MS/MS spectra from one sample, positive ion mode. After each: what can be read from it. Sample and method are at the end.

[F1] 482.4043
	57.9946 0.04
	61.9782 0.04
	62.9282 0.04
	87.0706 0.04
	89.0599 1.00
	90.0632 0.04
	102.0736 0.05
	111.9147 0.05
	123.9703 0.04
	133.0859 0.47
	177.1120 0.10
	193.1968 0.06
	260.1447 0.05
	283.1754 0.48 = C12H27O7+
Interpretation: Ion C25H56NO7+, likely [M+NH4]+ of C25H52O7; structure open. Likely class: Organooxygen compounds. It comes off at 7.2 min.
Structure candidates for C25H52O7 [M+NH4]+, most likely first: CCCCCCCCCCCCCOCCOCCOCCOCCOCCOCCO 28%; CCCCCCCCCCCC(C)OCCOCCOCCOCCOCCOCCO (in silico) 6%; not listed 66%

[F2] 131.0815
	55.0548 0.03
	59.0608 0.07 = C2H7N2+
	70.0655 0.04
	72.0811 0.18 = C4H10N+
	73.0287 0.03
	74.0967 0.07
	84.0810 0.03
	85.0762 1.00 = C4H9N2+
	86.0606 0.03
	86.0711 0.03
	86.0796 0.06
	86.0966 0.08
	87.0919 0.05 = C4H11N2+
	88.0758 0.11 = C4H10NO+
	88.1121 0.04
	113.1076 0.03
	114.0550 0.03
	121.9660 0.06
Interpretation: Ion C5H11N2O2+, likely [M+H]+ of C5H10N2O2; structure open. Likely class: Carboxylic acids and derivatives. It comes off at 7.2 min.
Structure candidates for C5H10N2O2 [M+H]+, most likely first: 5-methylpyrazolidine-3-carboxylic acid, CC1CC(C(=O)O)NN1 40%; O=C(O)C1CCCNN1 12%; 2-(ethyldiazenyl)propanoic acid, CCN=NC(C)C(=O)O 8%; piperazine-2-carboxylic acid, O=C(O)C1CNCCN1 6%; 1-amino-l-proline, NN1CCCC1C(=O)O 5%; not listed 29%

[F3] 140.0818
	56.0500 0.15 = C3H6N+
	57.0452 0.13 = C2H5N2+
	58.0293 0.72 = C2H4NO+
	59.0609 0.19 = C2H7N2+
	70.0655 0.23 = C4H8N+
	74.0967 0.49
	81.0449 0.11 = C4H5N2+
	95.0604 0.38 = C5H7N2+
	97.0761 0.23 = C5H9N2+
	98.0714 1.00 = C4H8N3+
	98.0965 0.18
	99.0554 0.37 = C4H7N2O+
	99.0917 0.11
	100.0505 0.20 = C3H6N3O+
	111.0917 0.11
	122.0714 0.46 = C6H8N3+
	123.0917 0.10
	140.0819 0.44 = precursor
Interpretation: Ion formula C6H10N3O+; adduct and structure open. It comes off at 7.2 min.

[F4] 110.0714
	54.0343 0.02 = C3H4N+
	55.0547 0.01 = C4H7+
	56.0500 0.02 = C3H6N+
	58.0530 0.04
	68.0498 0.08 = C4H6N+
	69.0451 0.24 = C3H5N2+
	70.0403 0.03
	70.0655 0.24 = C4H8N+
	71.0607 0.03 = C3H7N2+
	81.0449 0.04 = C4H5N2+
	82.0653 0.04
	83.0605 0.07 = C4H7N2+
	88.0045 0.02
	93.0448 0.05 = C5H5N2+
	94.0651 0.04
	95.0604 0.02
	96.0557 0.02 = C4H6N3+
	110.0713 1.00 = precursor
Interpretation: Ion formula C5H8N3+; adduct and structure open. It comes off at 7.2 min.

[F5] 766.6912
	55.0548 0.17 = C4H7+
	57.0704 0.82 = C4H9+
	67.0546 0.47 = C5H7+
	69.0703 0.41 = C5H9+
	71.0859 0.68 = C5H11+
	81.0701 0.84 = C6H9+
	83.0858 0.36 = C6H11+
	85.1014 0.43 = C6H13+
	95.0856 1.00 = C7H11+
	96.0890 0.11
	97.1013 0.26 = C7H13+
	109.1013 0.51 = C8H13+
	121.1012 0.14 = C9H13+
	123.1169 0.14 = C9H15+
	135.1170 0.13 = C10H15+
	467.4099 0.43 = C29H55O4+
	468.4132 0.20
	549.4891 0.11 = C35H65O4+
Interpretation: Level 3: TG 44:1 | C47H88O6 | [M+NH4]+. Only the total of carbons and double bonds is known. It comes off at 7.2 min.

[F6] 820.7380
	55.0548 0.20 = C4H7+
	57.0704 0.65 = C4H9+
	67.0546 0.53 = C5H7+
	69.0703 0.39 = C5H9+
	71.0859 0.42 = C5H11+
	81.0701 0.69 = C6H9+
	83.0857 0.40 = C6H11+
	85.1013 0.26 = C6H13+
	93.0700 0.17 = C7H9+
	95.0856 1.00 = C7H11+
	97.1012 0.27 = C7H13+
	109.1013 0.50 = C8H13+
	121.1012 0.24 = C9H13+
	123.1169 0.19 = C9H15+
	135.1168 0.20 = C10H15+
	521.4565 0.33 = C33H61O4+
	522.4608 0.12
	523.4715 0.20 = C33H63O4+
Interpretation: Level 3: TG 48:2 | C51H94O6 | [M+NH4]+. Sum composition; the individual chains are not resolved. It comes off at 7.3 min.

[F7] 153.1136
	69.0451 0.08 = C3H5N2+
	70.0655 0.21 = C4H8N+
	71.0607 0.12 = C3H7N2+
	72.0447 0.13
	85.0762 0.15 = C4H9N2+
	95.0604 0.24 = C5H7N2+
	108.0445 0.11
	109.0761 0.11 = C6H9N2+
	110.0714 0.32 = C5H8N3+
	111.0668 0.07 = C4H7N4+
	111.0794 0.13
	111.0917 0.33 = C6H11N2+
	112.0506 0.16
	112.0870 1.00 = C5H10N3+
	125.0710 0.08
	126.0551 0.11
	136.0870 0.29 = C7H10N3+
	153.1136 0.51 = precursor
Interpretation: Ion formula C7H13N4+; adduct and structure open. It comes off at 7.3 min.

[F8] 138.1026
	55.0422 0.08
	56.0500 0.66 = C3H6N+
	57.0214 0.07
	57.0452 0.13 = C2H5N2+
	58.0292 0.37
	81.0449 0.15 = C4H5N2+
	83.0605 0.08 = C4H7N2+
	95.0604 0.15 = C5H7N2+
	96.0556 0.21 = C4H6N3+
	97.0761 0.27 = C5H9N2+
	98.0475 0.54
	98.0713 0.90 = C4H8N3+
	98.0965 0.12 = C6H12N+
	99.0553 0.15
	111.0917 0.15 = C6H11N2+
	121.0761 0.18 = C7H9N2+
	122.0713 0.46 = C6H8N3+
	138.1026 1.00 = precursor
Interpretation: Ion formula C7H12N3+; adduct and structure open. It comes off at 7.4 min.

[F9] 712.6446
	57.0704 1.00 = C4H9+
	67.0546 0.24 = C5H7+
	69.0703 0.21 = C5H9+
	71.0859 0.73 = C5H11+
	81.0701 0.45 = C6H9+
	83.0857 0.25 = C6H11+
	85.1013 0.59 = C6H13+
	95.0856 0.89 = C7H11+
	97.1012 0.20 = C7H13+
	109.1013 0.58 = C8H13+
	123.1169 0.16 = C9H15+
	183.1744 0.16 = C12H23O+
	412.3502 0.10
	439.3787 0.31 = C27H51O4+
	440.3829 0.13
	467.4096 0.43 = C29H55O4+
	468.4134 0.15
	495.4416 0.41 = C31H59O4+
Interpretation: Level 3: TG 40:0 | C43H82O6 | [M+NH4]+. Sum composition; the individual chains are not resolved. It comes off at 7.4 min.

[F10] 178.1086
	56.0136 0.09
	56.0500 0.04 = C3H6N+
	68.0498 0.07 = C4H6N+
	70.0655 0.06 = C4H8N+
	95.0604 0.23 = C5H7N2+
	96.0556 0.09 = C4H6N3+
	97.0397 0.10
	97.0761 0.06 = C5H9N2+
	109.0761 0.07 = C6H9N2+
	110.0714 0.13 = C5H8N3+
	120.0555 0.06 = C6H6N3+
	124.0871 0.05 = C6H10N3+
	136.0871 0.14 = C7H10N3+
	137.0823 1.00 = C6H9N4+
	138.0663 0.05
	138.1028 0.05 = C7H12N3+
	161.0823 0.15 = C8H9N4+
	178.1089 0.14 = precursor
Interpretation: Ion formula C8H12N5+; adduct and structure open. It comes off at 7.4 min.

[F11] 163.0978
	54.0344 0.42 = C3H4N+
	81.0449 0.41 = C4H5N2+
	82.0528 1.00
	83.0242 0.15
	83.0561 0.05
	83.0605 0.03
	98.0713 0.04
	107.0603 0.02
	121.0635 0.08
	122.0713 0.29 = C6H8N3+
	123.0791 0.86 = C6H9N3+•
	124.0507 0.04
	124.0825 0.06
	124.0870 0.08 = C6H10N3+
	136.0870 0.04
	140.0819 0.16
	148.0869 0.02
	163.0980 0.30 = precursor
Interpretation: Ion formula C8H11N4+; adduct and structure open. It comes off at 7.4 min.

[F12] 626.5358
	57.0704 0.26 = C4H9+
	67.0547 0.17 = C5H7+
	71.0495 0.30 = C4H7O+
	71.0859 0.20 = C5H11+
	81.0700 0.28 = C6H9+
	83.0857 0.28 = C6H11+
	85.1013 0.12 = C6H13+
	91.8911 0.25
	95.0856 0.33 = C7H11+
	97.1012 0.13 = C7H13+
	109.1012 0.29 = C8H13+
	123.1167 0.12 = C9H15+
	183.1745 0.12 = C12H23O+
	313.2737 0.13 = C19H37O3+
	327.2532 1.00 = C19H35O4+
	328.2564 0.20
	355.2832 0.10
	409.3303 0.23
Interpretation: Ion C37H72NO6+, likely [M+NH4]+ of C37H68O6; structure open. Likely class: Glycerolipids. It comes off at 7.5 min.

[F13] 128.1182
	56.0500 0.01
	58.0656 0.02
	59.0609 0.19 = C2H7N2+
	60.0449 0.09
	68.0499 0.01
	70.0655 0.39 = C4H8N+
	71.0688 0.02
	72.0811 0.02
	83.0606 0.07 = C4H7N2+
	84.0810 0.02
	85.0762 0.22 = C4H9N2+
	86.0603 0.02
	86.0714 0.02
	87.0918 0.01
	91.8923 0.01
	111.0918 1.00 = C6H11N2+
	112.0951 0.07
	128.1183 0.15 = precursor
Interpretation: Ion formula C6H14N3+; adduct and structure open. It comes off at 7.5 min.
Structure candidates for C6H13N3 [M+H]+, most likely first: 2-(2-methyl-4,5-dihydroimidazol-1-yl)ethanamine, CC1=NCCN1CCN 10%; not listed 90%

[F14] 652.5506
	57.0704 0.29 = C4H9+
	67.0546 0.24 = C5H7+
	69.0703 0.12 = C5H9+
	71.0495 0.15 = C4H7O+
	71.0858 0.46 = C5H11+
	81.0701 0.34 = C6H9+
	83.0857 0.09 = C6H11+
	85.1012 0.15 = C6H13+
	95.0856 0.48 = C7H11+
	99.0806 0.21 = C6H11O+
	109.1014 0.24 = C8H13+
	123.1169 0.13 = C9H15+
	183.1743 0.10 = C12H23O+
	355.2846 1.00 = C21H39O4+
	356.2881 0.24
	407.3152 0.16 = C25H43O4+
	435.3476 0.10 = C27H47O4+
	519.4404 0.13 = C33H59O4+
Interpretation: triacylglycerol; TG 36:2; C39H70O6; [M+NH4]+. It comes off at 7.5 min.

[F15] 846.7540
	55.0548 0.22 = C4H7+
	57.0704 0.48 = C4H9+
	67.0546 0.57 = C5H7+
	69.0703 0.46 = C5H9+
	71.0859 0.37 = C5H11+
	81.0701 0.94 = C6H9+
	83.0857 0.41 = C6H11+
	85.1013 0.23 = C6H13+
	93.0700 0.23 = C7H9+
	95.0856 1.00 = C7H11+
	97.1012 0.36 = C7H13+
	109.1013 0.55 = C8H13+
	121.1012 0.32 = C9H13+
	123.1168 0.28 = C9H15+
	135.1168 0.23 = C10H15+
	263.2371 0.15 = C18H31O+
	547.4720 0.30 = C35H63O4+
	549.4878 0.45 = C35H65O4+
Interpretation: triacylglycerol; TG 50:3; C53H96O6; [M+NH4]+. Sum composition; the individual chains are not resolved. It comes off at 7.5 min.

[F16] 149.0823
	67.0295 1.00 = C3H3N2+
	68.0328 0.03
	68.0498 0.06 = C4H6N+
	81.0449 0.02
	83.0606 0.01
	85.0397 0.01
	107.0604 0.04 = C6H7N2+
	108.0444 0.03
	108.0683 0.32 = C6H8N2+•
	109.0719 0.02
	109.0762 0.04 = C6H9N2+
	110.0714 0.04
	111.0792 0.03
	122.0713 0.10 = C6H8N3+
	126.0549 0.04
	134.0714 0.01
	140.0817 0.04
	149.0823 0.12 = precursor
Interpretation: Ion formula C7H9N4+; adduct and structure open. It comes off at 7.5 min.

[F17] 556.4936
	57.0705 0.34 = C4H9+
	67.0545 0.11 = C5H7+
	69.0703 0.17 = C5H9+
	71.0859 0.23 = C5H11+
	81.0700 0.14 = C6H9+
	83.0858 0.20 = C6H11+
	85.1013 0.11 = C6H13+
	89.0598 0.26
	91.8923 0.14
	95.0856 0.25 = C7H11+
	97.1012 0.13 = C7H13+
	109.1013 0.30 = C8H13+
	133.0860 0.12
	257.2114 1.00 = C15H29O3+
	258.2144 0.20
	339.2897 0.65 = C21H39O3+
	340.2930 0.15
	521.4562 0.21 = C33H61O4+
Interpretation: DG 12:0_18:1, C33H62O5, [M+NH4]+; diacylglycerol by its class-specific fragments. Double-bond positions are not determined. It comes off at 7.6 min.

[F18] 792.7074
	55.0548 0.18 = C4H7+
	57.0704 0.75 = C4H9+
	67.0546 0.49 = C5H7+
	69.0703 0.37 = C5H9+
	71.0859 0.53 = C5H11+
	79.0545 0.13 = C6H7+
	81.0701 0.81 = C6H9+
	83.0857 0.41 = C6H11+
	85.1013 0.36 = C6H13+
	93.0700 0.17 = C7H9+
	95.0856 1.00 = C7H11+
	97.1013 0.21 = C7H13+
	109.1013 0.58 = C8H13+
	121.1013 0.19 = C9H13+
	123.1169 0.21 = C9H15+
	135.1169 0.15 = C10H15+
	493.4260 0.12 = C31H57O4+
	495.4412 0.36 = C31H59O4+
Interpretation: Tentative composition C49H94NO6+. It comes off at 7.6 min.

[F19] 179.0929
	56.0136 0.08 = C2H2NO+
	68.0498 0.07 = C4H6N+
	95.0605 0.28 = C5H7N2+
	96.0555 0.08 = C4H6N3+
	97.0396 0.13 = C4H5N2O+
	97.0762 0.07 = C5H9N2+
	99.0553 0.05 = C4H7N2O+
	110.0713 0.09 = C5H8N3+
	120.0557 0.07 = C6H6N3+
	122.0713 0.06 = C6H8N3+
	136.0869 0.12 = C7H10N3+
	137.0823 1.00 = C6H9N4+
	138.0661 0.05 = C6H8N3O+
	138.0855 0.07
	138.1026 0.10
	161.0822 0.11 = C8H9N4+
	163.0978 0.05
	179.0929 0.14 = precursor
Interpretation: Ion formula C8H11N4O+; adduct and structure open. It comes off at 7.6 min.

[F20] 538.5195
	60.0449 0.01
	81.0701 0.02
	82.0653 0.02
	91.8914 0.02
	95.0856 0.01
	135.1167 0.02
	224.2380 0.01
	236.2376 0.08 = C16H30N+
	237.2410 0.02
	252.2689 0.10 = C17H34N+
	253.2723 0.02
	254.2478 0.01
	256.2636 0.01
	264.2688 1.00 = C18H34N+
	265.2722 0.19
	282.2795 0.11 = C18H36NO+
	283.2832 0.02
	520.5093 0.02
Interpretation: Fragments are those of a ceramide. Mass fits Cer 18:1;O2/16:0, C34H67NO3, as [M+H]+. It comes off at 7.6 min.

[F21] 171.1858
	58.0657 0.02
	59.0609 0.05 = C2H7N2+
	72.0448 0.03
	72.0811 0.14 = C4H10N+
	74.0478 0.05
	85.0762 0.03
	86.0966 0.07 = C5H12N+
	87.0554 0.02
	89.0711 0.04
	98.0713 0.09
	100.1121 1.00 = C6H14N+
	101.1155 0.06
	111.0918 0.03
	126.1026 0.06
	128.1434 0.15 = C8H18N+
	154.1337 0.02
	167.0723 0.02
	171.1854 0.08 = precursor
Interpretation: Ion formula C10H23N2+; adduct and structure open. It comes off at 7.7 min.

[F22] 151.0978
	67.0294 0.17 = C3H3N2+
	69.0451 0.38 = C3H5N2+
	70.0403 0.14
	81.0449 0.20 = C4H5N2+
	83.0606 0.14 = C4H7N2+
	85.0399 0.19
	109.0760 0.22 = C6H9N2+
	110.0713 0.83 = C5H8N3+
	111.0666 0.27 = C4H7N4+
	111.0792 0.99
	111.0917 0.21 = C6H11N2+
	112.0506 0.38
	112.0869 0.37 = C5H10N3+
	122.0714 0.25 = C6H8N3+
	124.0871 0.23 = C6H10N3+
	134.0714 0.26 = C7H8N3+
	136.0871 0.13
	151.0980 1.00 = precursor
Interpretation: Ion formula C7H11N4+; adduct and structure open. It comes off at 7.7 min.

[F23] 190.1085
	67.0295 0.54 = C3H3N2+
	80.0497 0.66 = C5H6N+
	81.0450 0.17 = C4H5N2+
	107.0604 0.28 = C6H7N2+
	108.0557 0.27 = C5H6N3+
	109.0760 0.19 = C6H9N2+
	110.0714 0.15 = C5H8N3+
	122.0714 0.14 = C6H8N3+
	124.0871 0.16 = C6H10N3+
	136.0865 0.14 = C7H10N3+
	148.0870 0.23 = C8H10N3+
	149.0824 1.00 = C7H9N4+
	150.0902 0.21 = C7H10N4+•
	150.1027 0.18 = C8H12N3+
	151.0979 0.21 = C7H11N4+
	173.0825 0.18 = C9H9N4+
	175.0978 0.13
	190.1089 0.48 = precursor
Interpretation: Ion formula C9H12N5+; adduct and structure open. It comes off at 7.7 min.

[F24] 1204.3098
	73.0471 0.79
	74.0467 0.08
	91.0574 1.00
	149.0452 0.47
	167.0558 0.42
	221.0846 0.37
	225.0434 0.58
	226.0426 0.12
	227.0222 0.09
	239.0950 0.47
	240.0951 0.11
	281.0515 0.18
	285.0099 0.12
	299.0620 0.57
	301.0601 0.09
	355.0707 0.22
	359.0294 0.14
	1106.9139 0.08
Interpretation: Unassigned. It comes off at 7.7 min.

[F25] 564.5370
	55.9912 0.06
	59.0759 0.05
	67.0547 0.05 = C5H7+
	120.0050 0.06
	247.2632 0.07
	250.2527 0.10 = C17H32N+
	252.2689 0.11 = C17H34N+
	262.2531 1.00 = C18H32N+
	263.2570 0.12
	264.2687 0.52 = C18H34N+
	265.2728 0.09
	282.2791 0.07 = C18H36NO+
	308.0318 0.06
	316.2336 0.08
	320.1707 0.07
	447.5354 0.07
	513.4572 0.07
Interpretation: [M+H]+ of Cer 36:2;O2, C36H69NO3 (rule-based lipid annotation). It comes off at 7.8 min.

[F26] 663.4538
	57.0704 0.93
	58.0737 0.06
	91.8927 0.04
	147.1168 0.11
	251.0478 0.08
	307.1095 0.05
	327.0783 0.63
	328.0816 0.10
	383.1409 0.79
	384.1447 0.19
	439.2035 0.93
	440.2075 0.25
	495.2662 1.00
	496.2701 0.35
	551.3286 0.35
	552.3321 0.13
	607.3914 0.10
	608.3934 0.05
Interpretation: No confident match or formula. It comes off at 7.8 min.

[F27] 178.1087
	56.0137 0.13
	59.0609 0.04
	68.0499 0.05 = C4H6N+
	69.0451 0.04
	95.0605 0.27 = C5H7N2+
	96.0557 0.10 = C4H6N3+
	97.0397 0.13
	97.0761 0.05 = C5H9N2+
	110.0714 0.08 = C5H8N3+
	120.0558 0.09 = C6H6N3+
	122.0714 0.05 = C6H8N3+
	136.0872 0.13 = C7H10N3+
	137.0823 1.00 = C6H9N4+
	138.0663 0.04
	138.1029 0.05 = C7H12N3+
	161.0824 0.21 = C8H9N4+
	162.1028 0.04
	178.1090 0.15 = precursor
Interpretation: Ion formula C8H12N5+; adduct and structure open. It comes off at 7.9 min.

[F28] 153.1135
	59.0609 0.14 = C2H7N2+
	70.0403 0.24
	70.0655 0.15 = C4H8N+
	71.0607 0.14 = C3H7N2+
	72.0447 0.33
	85.0398 0.28
	85.0762 0.10 = C4H9N2+
	95.0605 0.30 = C5H7N2+
	109.0762 0.11 = C6H9N2+
	110.0714 0.15 = C5H8N3+
	111.0666 0.29 = C4H7N4+
	111.0792 0.09
	111.0917 0.27 = C6H11N2+
	112.0507 0.73
	112.0870 1.00 = C5H10N3+
	136.0871 0.41 = C7H10N3+
	138.0664 0.11
	153.1136 0.38 = precursor
Interpretation: Ion formula C7H13N4+; adduct and structure open. It comes off at 7.9 min.

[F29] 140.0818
	56.0500 0.11 = C3H6N+
	57.0453 0.13 = C2H5N2+
	58.0293 1.00 = C2H4NO+
	58.0656 0.06 = C3H8N+
	59.0609 0.07 = C2H7N2+
	81.0449 0.07 = C4H5N2+
	82.0653 0.09 = C5H8N+
	95.0605 0.32 = C5H7N2+
	97.0761 0.14 = C5H9N2+
	98.0476 0.20
	98.0714 0.78 = C4H8N3+
	99.0554 0.30 = C4H7N2O+
	99.0917 0.08
	100.0506 0.06 = C3H6N3O+
	111.0918 0.08
	122.0713 0.36 = C6H8N3+
	123.0917 0.16
	140.0819 0.35 = precursor
Interpretation: Ion formula C6H10N3O+; adduct and structure open. It comes off at 7.9 min.

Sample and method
Instrument: Q Exactive
Method: no injection blank
Run type: blank
Tags: Human milk, Breastmilk
